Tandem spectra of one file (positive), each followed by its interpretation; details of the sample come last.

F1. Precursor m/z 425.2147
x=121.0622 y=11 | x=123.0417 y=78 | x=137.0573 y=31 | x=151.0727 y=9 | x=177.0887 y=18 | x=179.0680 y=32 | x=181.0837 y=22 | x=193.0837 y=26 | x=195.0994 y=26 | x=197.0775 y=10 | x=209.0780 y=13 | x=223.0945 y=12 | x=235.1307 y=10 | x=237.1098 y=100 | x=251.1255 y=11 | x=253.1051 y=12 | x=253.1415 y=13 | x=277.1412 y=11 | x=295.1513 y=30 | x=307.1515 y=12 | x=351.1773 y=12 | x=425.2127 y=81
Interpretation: Fragments: 295.1513 C14H24NaO5+, 237.1098 C11H18NaO4+, 179.0680 C8H12NaO3+, 137.0573 C6H10NaO2+. C20H34NaO8+; most likely C20H34O8 as [M+Na]+. No structure assigned. RT 11.7 min.

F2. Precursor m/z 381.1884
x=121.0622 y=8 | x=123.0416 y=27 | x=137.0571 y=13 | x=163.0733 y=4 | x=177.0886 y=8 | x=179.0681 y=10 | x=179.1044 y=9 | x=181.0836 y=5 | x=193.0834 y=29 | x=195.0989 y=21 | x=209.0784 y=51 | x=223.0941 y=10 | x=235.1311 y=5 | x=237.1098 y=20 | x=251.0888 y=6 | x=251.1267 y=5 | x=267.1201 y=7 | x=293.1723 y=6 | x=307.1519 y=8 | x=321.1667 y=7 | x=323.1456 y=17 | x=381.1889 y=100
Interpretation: C18H30NaO7+; most likely C18H30O7 as [M+Na]+. No structure assigned. RT 11.7 min.

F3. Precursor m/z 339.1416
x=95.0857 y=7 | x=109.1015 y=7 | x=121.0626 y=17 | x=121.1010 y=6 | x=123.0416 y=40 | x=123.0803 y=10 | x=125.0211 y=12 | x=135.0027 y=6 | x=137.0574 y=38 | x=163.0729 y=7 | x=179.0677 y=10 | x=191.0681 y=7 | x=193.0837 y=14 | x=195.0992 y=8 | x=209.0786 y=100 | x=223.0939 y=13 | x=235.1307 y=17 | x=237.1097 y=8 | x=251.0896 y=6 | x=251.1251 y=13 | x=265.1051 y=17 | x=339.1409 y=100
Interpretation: Main product ions: 209.0786 C9H14NaO4+, 137.0574 C6H10NaO2+. C15H24NaO7+; most likely C15H24O7 as [M+Na]+. No structure assigned. RT 11.8 min.

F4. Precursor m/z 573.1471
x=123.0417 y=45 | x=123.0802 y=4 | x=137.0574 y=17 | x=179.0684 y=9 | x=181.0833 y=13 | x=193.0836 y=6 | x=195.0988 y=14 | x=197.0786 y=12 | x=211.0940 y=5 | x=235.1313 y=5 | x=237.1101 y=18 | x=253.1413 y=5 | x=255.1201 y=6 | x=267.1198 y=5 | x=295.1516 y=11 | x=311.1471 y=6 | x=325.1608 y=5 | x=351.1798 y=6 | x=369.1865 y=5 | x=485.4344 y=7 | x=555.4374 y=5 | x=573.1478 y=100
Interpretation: Unassigned. RT 11.8 min.

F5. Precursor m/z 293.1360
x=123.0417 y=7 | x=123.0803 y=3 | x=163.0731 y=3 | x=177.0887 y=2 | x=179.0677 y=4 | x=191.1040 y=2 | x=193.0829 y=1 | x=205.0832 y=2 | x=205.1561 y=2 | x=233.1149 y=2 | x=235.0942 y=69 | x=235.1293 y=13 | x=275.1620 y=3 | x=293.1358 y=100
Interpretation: Peaks explained: 235.0942 C11H16NaO4+, 179.0677 C8H12NaO3+. C14H22NaO5+; most likely C14H22O5 as [M+Na]+. No structure assigned. RT 11.8 min.

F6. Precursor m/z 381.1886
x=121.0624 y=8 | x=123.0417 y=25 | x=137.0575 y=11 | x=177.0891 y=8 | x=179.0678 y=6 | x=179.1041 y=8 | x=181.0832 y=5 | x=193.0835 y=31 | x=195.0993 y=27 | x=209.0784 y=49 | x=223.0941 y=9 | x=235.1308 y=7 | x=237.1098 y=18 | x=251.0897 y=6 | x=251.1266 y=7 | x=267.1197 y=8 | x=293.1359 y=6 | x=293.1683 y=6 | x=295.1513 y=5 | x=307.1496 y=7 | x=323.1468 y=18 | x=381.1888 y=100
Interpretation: C18H30NaO7+; most likely C18H30O7 as [M+Na]+. No structure assigned. RT 11.8 min.

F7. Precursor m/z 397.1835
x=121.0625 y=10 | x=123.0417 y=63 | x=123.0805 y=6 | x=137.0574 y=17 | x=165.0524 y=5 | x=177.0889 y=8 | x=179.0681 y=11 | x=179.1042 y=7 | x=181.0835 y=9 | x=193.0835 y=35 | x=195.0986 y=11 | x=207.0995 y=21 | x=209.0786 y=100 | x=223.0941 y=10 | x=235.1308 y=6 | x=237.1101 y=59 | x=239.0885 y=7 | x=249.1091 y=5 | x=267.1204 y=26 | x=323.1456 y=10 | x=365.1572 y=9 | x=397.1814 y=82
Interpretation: Peaks explained: 267.1204 C12H20NaO5+, 237.1101 C11H18NaO4+, 209.0786 C9H14NaO4+, 193.0835 C9H14NaO3+. C18H30NaO8+; most likely C18H30O8 as [M+Na]+. No structure assigned. RT 11.9 min.

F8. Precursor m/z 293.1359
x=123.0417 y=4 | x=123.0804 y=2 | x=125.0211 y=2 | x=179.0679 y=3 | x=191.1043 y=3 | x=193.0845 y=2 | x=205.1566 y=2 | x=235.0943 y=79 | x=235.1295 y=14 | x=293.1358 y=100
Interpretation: Fragment formulas: 235.0943 C11H16NaO4+, 191.1043 C10H16NaO2+, 179.0679 C8H12NaO3+. C14H22NaO5+; most likely C14H22O5 as [M+Na]+. No structure assigned. RT 12.0 min.

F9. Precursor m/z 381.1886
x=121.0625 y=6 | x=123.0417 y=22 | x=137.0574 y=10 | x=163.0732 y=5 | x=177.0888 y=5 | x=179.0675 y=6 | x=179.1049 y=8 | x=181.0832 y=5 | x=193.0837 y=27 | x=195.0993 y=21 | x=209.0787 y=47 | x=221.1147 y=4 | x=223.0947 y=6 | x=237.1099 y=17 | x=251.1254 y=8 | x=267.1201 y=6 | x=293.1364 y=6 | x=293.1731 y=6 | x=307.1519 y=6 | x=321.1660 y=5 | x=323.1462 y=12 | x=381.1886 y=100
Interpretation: Fragment formulas: 209.0787 C9H14NaO4+, 195.0993 C9H16NaO3+, 193.0837 C9H14NaO3+. C18H30NaO7+; most likely C18H30O7 as [M+Na]+. No structure assigned. RT 12.0 min.

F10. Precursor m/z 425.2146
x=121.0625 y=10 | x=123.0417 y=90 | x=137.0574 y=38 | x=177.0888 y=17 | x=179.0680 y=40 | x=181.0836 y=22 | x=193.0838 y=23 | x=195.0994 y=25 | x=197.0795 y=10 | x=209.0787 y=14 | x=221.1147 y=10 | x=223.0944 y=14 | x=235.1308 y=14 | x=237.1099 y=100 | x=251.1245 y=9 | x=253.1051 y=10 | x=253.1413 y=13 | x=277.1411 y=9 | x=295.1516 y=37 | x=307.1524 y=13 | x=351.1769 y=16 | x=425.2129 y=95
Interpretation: Fragment formulas: 295.1516 C14H24NaO5+, 237.1099 C11H18NaO4+, 195.0994 C9H16NaO3+, 193.0838 C9H14NaO3+, 179.0680 C8H12NaO3+, 137.0574 C6H10NaO2+. C20H34NaO8+; most likely C20H34O8 as [M+Na]+. No structure assigned. RT 12.1 min.

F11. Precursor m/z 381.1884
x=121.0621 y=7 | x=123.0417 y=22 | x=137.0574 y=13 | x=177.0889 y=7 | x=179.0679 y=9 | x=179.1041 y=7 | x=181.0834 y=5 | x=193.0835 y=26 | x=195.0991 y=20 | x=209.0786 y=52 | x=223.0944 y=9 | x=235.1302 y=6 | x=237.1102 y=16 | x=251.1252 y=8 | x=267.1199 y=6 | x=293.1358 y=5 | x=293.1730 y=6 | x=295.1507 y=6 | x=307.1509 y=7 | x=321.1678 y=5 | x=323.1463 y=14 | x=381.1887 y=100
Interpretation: Peaks explained: 237.1102 C11H18NaO4+, 209.0786 C9H14NaO4+, 195.0991 C9H16NaO3+, 193.0835 C9H14NaO3+. C18H30NaO7+; most likely C18H30O7 as [M+Na]+. No structure assigned. RT 12.1 min.

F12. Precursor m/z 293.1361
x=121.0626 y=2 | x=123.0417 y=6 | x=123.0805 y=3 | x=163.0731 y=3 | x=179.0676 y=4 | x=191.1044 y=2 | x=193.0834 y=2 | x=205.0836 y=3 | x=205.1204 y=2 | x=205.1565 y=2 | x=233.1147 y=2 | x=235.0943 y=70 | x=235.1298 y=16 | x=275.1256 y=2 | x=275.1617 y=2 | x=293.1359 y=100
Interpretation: Assigned ions: 235.1298 C12H20NaO3+, 235.0943 C11H16NaO4+, 205.0836 C10H14NaO3+, 179.0676 C8H12NaO3+, 163.0731 C8H12NaO2+. C14H22NaO5+; most likely C14H22O5 as [M+Na]+. No structure assigned. RT 12.2 min.

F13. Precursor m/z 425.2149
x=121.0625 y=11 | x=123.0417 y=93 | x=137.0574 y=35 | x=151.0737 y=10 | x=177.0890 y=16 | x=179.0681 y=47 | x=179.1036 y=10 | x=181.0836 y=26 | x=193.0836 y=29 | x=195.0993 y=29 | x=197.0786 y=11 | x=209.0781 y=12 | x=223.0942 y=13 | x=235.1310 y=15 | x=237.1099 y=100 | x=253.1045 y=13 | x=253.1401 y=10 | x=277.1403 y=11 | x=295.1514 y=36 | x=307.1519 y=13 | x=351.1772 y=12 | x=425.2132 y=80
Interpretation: Peaks explained: 295.1514 C14H24NaO5+, 237.1099 C11H18NaO4+, 195.0993 C9H16NaO3+, 193.0836 C9H14NaO3+, 179.0681 C8H12NaO3+, 137.0574 C6H10NaO2+. C20H34NaO8+; most likely C20H34O8 as [M+Na]+. No structure assigned. RT 12.2 min.

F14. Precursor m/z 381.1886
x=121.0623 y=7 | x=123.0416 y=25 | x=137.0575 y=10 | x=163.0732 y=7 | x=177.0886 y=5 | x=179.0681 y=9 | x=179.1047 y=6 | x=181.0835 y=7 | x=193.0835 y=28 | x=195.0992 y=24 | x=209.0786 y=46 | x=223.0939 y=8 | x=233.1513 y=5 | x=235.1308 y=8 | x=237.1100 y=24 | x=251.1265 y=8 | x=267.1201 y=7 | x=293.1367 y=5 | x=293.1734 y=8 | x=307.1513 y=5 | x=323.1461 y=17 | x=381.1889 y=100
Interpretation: Fragment formulas: 209.0786 C9H14NaO4+, 193.0835 C9H14NaO3+. C18H30NaO7+; most likely C18H30O7 as [M+Na]+. No structure assigned. RT 12.3 min.

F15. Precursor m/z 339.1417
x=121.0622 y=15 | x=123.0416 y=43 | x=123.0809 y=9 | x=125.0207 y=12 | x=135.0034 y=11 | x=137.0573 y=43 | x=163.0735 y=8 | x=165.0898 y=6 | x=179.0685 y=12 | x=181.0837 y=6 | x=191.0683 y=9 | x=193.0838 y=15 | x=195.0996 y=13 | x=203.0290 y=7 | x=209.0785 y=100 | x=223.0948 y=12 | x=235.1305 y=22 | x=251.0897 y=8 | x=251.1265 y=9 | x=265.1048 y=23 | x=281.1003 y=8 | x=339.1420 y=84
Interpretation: Assigned ions: 265.1048 C12H18NaO5+, 209.0785 C9H14NaO4+, 137.0573 C6H10NaO2+. C15H24NaO7+; most likely C15H24O7 as [M+Na]+. No structure assigned. RT 12.3 min.

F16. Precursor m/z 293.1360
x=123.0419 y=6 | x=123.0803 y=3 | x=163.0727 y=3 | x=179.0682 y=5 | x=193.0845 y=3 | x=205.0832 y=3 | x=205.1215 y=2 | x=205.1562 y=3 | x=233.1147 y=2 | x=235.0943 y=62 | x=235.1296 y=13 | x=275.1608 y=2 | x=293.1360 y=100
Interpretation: Main product ions: 235.0943 C11H16NaO4+, 205.0832 C10H14NaO3+, 179.0682 C8H12NaO3+, 163.0727 C8H12NaO2+. C14H22NaO5+; most likely C14H22O5 as [M+Na]+. No structure assigned. RT 12.3 min.

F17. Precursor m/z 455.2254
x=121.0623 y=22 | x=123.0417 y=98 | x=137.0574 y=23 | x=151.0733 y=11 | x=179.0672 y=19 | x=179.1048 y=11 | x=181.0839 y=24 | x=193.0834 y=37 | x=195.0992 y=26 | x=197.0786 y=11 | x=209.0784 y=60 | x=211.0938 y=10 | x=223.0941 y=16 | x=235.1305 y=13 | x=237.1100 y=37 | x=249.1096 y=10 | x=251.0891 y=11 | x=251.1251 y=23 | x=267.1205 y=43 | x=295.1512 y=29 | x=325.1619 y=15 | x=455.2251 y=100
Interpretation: Fragments: 267.1205 C12H20NaO5+, 209.0784 C9H14NaO4+. C21H36NaO9+; most likely C21H36O9 as [M+Na]+. No structure assigned. RT 12.3 min.

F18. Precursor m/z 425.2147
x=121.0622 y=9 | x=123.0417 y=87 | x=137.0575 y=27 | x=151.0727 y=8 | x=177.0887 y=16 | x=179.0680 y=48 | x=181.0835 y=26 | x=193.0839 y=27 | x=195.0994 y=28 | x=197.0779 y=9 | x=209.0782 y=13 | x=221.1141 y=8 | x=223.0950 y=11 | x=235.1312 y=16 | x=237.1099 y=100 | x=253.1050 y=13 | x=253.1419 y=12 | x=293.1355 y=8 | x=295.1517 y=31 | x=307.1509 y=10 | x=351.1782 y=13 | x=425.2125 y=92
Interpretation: Assigned ions: 237.1099 C11H18NaO4+, 179.0680 C8H12NaO3+. C20H34NaO8+; most likely C20H34O8 as [M+Na]+. No structure assigned. RT 12.3 min.

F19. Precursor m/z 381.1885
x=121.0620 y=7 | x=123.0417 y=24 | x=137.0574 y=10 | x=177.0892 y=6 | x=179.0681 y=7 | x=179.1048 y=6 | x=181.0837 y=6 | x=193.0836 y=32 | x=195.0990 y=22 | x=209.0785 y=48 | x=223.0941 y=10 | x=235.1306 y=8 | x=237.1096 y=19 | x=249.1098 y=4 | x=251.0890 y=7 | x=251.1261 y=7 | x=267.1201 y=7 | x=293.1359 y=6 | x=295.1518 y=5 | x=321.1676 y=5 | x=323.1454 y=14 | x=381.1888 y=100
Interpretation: Main product ions: 209.0785 C9H14NaO4+, 195.0990 C9H16NaO3+, 193.0836 C9H14NaO3+. C18H30NaO7+; most likely C18H30O7 as [M+Na]+. No structure assigned. RT 12.4 min.

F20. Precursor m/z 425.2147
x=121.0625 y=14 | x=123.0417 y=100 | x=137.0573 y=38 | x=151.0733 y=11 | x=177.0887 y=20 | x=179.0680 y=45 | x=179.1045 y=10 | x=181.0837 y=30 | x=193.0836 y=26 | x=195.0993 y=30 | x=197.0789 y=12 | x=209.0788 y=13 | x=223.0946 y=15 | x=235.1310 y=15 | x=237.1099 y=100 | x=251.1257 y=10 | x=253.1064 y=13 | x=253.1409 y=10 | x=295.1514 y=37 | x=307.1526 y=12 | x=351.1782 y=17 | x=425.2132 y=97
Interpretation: Main product ions: 295.1514 C14H24NaO5+, 237.1099 C11H18NaO4+, 195.0993 C9H16NaO3+, 181.0837 C8H14NaO3+, 179.0680 C8H12NaO3+, 137.0573 C6H10NaO2+. C20H34NaO8+; most likely C20H34O8 as [M+Na]+. No structure assigned. RT 12.4 min.

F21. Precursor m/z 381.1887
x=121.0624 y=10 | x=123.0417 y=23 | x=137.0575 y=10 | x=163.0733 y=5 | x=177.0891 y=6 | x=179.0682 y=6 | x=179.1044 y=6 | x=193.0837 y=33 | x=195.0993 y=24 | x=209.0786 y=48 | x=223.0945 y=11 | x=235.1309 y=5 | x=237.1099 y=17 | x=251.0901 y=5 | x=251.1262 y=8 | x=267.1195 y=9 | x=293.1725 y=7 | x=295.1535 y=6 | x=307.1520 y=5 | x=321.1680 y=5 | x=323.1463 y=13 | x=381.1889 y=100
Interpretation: Fragments: 237.1099 C11H18NaO4+, 209.0786 C9H14NaO4+, 195.0993 C9H16NaO3+, 193.0837 C9H14NaO3+. C18H30NaO7+; most likely C18H30O7 as [M+Na]+. No structure assigned. RT 12.5 min.

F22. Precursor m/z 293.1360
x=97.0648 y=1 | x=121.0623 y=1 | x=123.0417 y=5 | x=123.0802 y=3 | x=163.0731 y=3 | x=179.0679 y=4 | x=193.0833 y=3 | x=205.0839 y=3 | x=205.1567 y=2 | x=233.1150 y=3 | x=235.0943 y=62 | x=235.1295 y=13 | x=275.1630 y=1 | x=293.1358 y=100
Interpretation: Fragments: 235.0943 C11H16NaO4+, 179.0679 C8H12NaO3+. C14H22NaO5+; most likely C14H22O5 as [M+Na]+. No structure assigned. RT 12.5 min.

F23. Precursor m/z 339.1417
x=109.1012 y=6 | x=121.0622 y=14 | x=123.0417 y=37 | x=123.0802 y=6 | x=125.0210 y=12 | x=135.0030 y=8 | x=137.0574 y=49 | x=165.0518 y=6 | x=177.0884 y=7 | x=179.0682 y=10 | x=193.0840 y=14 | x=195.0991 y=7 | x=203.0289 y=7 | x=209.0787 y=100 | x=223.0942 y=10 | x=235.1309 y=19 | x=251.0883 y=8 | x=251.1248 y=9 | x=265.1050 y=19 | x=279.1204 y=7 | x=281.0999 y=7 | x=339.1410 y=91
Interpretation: Main product ions: 265.1050 C12H18NaO5+, 235.1309 C12H20NaO3+, 209.0787 C9H14NaO4+, 193.0840 C9H14NaO3+, 137.0574 C6H10NaO2+, 121.0622 C6H10NaO+. C15H24NaO7+; most likely C15H24O7 as [M+Na]+. No structure assigned. RT 12.6 min.

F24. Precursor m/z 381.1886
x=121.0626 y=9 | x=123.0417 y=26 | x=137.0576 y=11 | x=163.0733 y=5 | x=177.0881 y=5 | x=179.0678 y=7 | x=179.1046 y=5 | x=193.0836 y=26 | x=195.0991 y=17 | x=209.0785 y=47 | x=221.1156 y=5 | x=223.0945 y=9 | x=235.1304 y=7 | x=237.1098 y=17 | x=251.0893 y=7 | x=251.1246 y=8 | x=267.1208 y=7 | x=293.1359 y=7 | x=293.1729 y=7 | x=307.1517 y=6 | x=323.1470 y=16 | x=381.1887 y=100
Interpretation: Fragments: 209.0785 C9H14NaO4+, 193.0836 C9H14NaO3+. C18H30NaO7+; most likely C18H30O7 as [M+Na]+. No structure assigned. RT 12.6 min.

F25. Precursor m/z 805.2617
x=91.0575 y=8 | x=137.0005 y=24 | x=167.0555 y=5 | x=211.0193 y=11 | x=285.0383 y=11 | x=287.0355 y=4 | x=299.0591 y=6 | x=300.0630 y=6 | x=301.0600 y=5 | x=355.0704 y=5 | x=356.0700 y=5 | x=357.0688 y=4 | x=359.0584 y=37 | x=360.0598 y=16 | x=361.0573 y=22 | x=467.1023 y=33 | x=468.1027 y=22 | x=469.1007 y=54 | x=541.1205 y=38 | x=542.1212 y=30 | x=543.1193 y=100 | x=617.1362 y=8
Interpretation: No annotation. RT 12.6 min.

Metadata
Organism listed for the study: Coral
Acquired on: Q Exactive
Title: Coral Organelles
